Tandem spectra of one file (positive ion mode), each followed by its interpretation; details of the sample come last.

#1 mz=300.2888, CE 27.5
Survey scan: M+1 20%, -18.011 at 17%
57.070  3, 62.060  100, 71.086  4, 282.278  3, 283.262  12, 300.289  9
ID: Palmitoylethanolamide, C18H37NO2, [M+H]+, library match (level 2). SMILES CCCCCCCCCCCCCCCC(=O)NCCO Lipid shorthand: NAE 16:0. The spectrum does not place double bonds or branches. Elutes at 460 s.
Peak formulas, by exact mass: 300.289: precursor; 283.262: C18H35O2+ (loss of NH3); 282.278: C18H36NO+ (loss of H2O); 71.086: C5H11+; 62.060: C2H8NO+; 57.070: C4H9+

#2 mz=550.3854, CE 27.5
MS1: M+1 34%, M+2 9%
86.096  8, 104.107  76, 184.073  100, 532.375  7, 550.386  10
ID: Lipid: LPC 20:1 (C28H56NO7P, [M+H]+). The chain is known only by its carbons and double bonds. Elutes at 454 s.
Peak formulas, by exact mass: 550.386: precursor; 532.375: C28H55NO6P+ (loss of H2O); 104.107: C5H14NO+; 86.096: C5H12N+

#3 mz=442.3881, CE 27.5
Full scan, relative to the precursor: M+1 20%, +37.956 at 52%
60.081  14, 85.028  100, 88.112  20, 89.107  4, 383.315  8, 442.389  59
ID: Lipid: CAR 19:0 (C26H51NO4, [M+H]+). Elutes at 463 s.
Peak formulas, by exact mass: 442.389: precursor; 383.315: C23H43O4+ (loss of C3H9N); 88.112: C5H14N+; 85.028: C4H5O2+; 60.081: C3H10N+

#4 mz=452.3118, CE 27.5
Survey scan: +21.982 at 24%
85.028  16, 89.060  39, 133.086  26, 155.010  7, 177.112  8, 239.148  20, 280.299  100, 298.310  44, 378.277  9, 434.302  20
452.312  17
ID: Ion formula probably C22H47NO6P+. Confidence 0.66. Elutes at 459 s.
Peak formulas, by exact mass: 452.312: precursor; 434.302: C22H45NO5P+ (loss of H2O); 378.277: C19H41NO4P+ (loss of C3H6O2); 298.310: C19H40NO+ (loss of C3H7O5P); 280.299: C19H38N+ (loss of C3H9O6P); 155.010: C3H8O5P+; 85.028: C4H5O2+

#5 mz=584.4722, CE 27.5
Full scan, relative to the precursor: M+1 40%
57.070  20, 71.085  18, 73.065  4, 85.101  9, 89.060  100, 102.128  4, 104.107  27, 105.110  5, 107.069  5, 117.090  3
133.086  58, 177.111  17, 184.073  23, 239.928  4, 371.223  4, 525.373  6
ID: The ion is C30H66NO9+. Likely class: Organooxygen compounds. Confidence 0.98. Elutes at 458 s.
Peak formulas, by exact mass: 177.111: C8H17O4+; 133.086: C6H13O3+; 107.069: C4H11O3+; 89.060: C4H9O2+; 85.101: C6H13+; 73.065: C4H9O+; 71.085: C5H11+; 57.070: C4H9+

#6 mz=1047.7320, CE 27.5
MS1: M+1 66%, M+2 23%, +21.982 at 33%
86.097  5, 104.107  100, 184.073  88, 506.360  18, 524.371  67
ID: The ion is C52H109N2O14P2+. Confidence 0.99. Elutes at 457 s.
Peak formulas, by exact mass: 506.360: C26H53NO6P+; 104.107: C5H14NO+; 86.097: C5H12N+

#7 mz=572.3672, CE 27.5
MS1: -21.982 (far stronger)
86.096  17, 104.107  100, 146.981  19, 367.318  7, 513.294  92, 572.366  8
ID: C28H56NNaO7P+; most likely C28H56NO7P as [M+Na]+. No structure assigned. Likely class: Glycerophospholipids. Confidence 0.98. Elutes at 454 s.
Peak formulas, by exact mass: 572.366: precursor; 513.294: C25H47NaO7P+ (loss of C3H9N); 367.318: C21H44NaO3+; 146.981: C2H5NaO4P+; 104.107: C5H14NO+; 86.096: C5H12N+

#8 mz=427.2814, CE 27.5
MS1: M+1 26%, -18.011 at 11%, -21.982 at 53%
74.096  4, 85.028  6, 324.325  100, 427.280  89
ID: No annotation. Elutes at 460 s.

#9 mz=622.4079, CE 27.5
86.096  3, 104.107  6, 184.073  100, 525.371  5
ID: C31H61NO9P+; most likely C31H61NO9P as [M]+. No structure assigned. Confidence 0.92. Elutes at 454 s.
Peak formulas, by exact mass: 525.371: C30H54O5P+ (loss of CH7NO4); 104.107: C5H14NO+

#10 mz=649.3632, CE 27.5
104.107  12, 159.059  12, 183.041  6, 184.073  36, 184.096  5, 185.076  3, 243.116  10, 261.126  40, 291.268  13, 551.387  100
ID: C31H58N2O8PS+; most likely C31H57N2O8PS as [M+H]+. No structure assigned. Likely class: Carboxylic acids and derivatives. Confidence 0.96. Elutes at 455 s.
Peak formulas, by exact mass: 551.387: C31H55N2O4S+ (loss of H3PO4); 291.268: C20H35O+; 184.096: C9H14NO3+; 183.041: C5H12O5P+; 159.059: C6H11N2OS+; 104.107: C5H14NO+
Structure candidates for C31H57N2O8PS [M+H]+, most likely first: CCCCCC=CCC=CCCCCCCCCCC(=O)SCCNC(=O)CCNC(=O)C(O)C(C)(C)COP(=O)(O)O (in silico), p=21%; not listed, p=79%

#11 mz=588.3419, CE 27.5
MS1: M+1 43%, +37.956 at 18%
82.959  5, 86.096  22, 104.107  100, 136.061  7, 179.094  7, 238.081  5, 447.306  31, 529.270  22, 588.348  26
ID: [M+K]+ of LPC 20:1, C28H56NO7P. This ion alone may not settle the call. Confidence 0.90. Elutes at 461 s.
Peak formulas, by exact mass: 588.348: precursor; 529.270: C25H47KO7P+ (loss of C3H9N); 104.107: C5H14NO+; 86.096: C5H12N+

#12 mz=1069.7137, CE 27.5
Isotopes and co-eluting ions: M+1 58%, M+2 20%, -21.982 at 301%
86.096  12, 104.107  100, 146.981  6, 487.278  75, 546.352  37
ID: The ion is C52H108N2NaO14P2+. Confidence 0.99. Elutes at 457 s.
Peak formulas, by exact mass: 146.981: C2H5NaO4P+; 104.107: C5H14NO+; 86.096: C5H12N+

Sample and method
Mass spectrometer: Thermo Q Exactive Orbitrap
Run type: pooled QC
Method: positive mode
Run details: material: Heart; treatment: Control Diet; chromatography: Reversed phase; Imtakt Cadenza CD-C18 (150 x 2.1mm, 3um)
Title: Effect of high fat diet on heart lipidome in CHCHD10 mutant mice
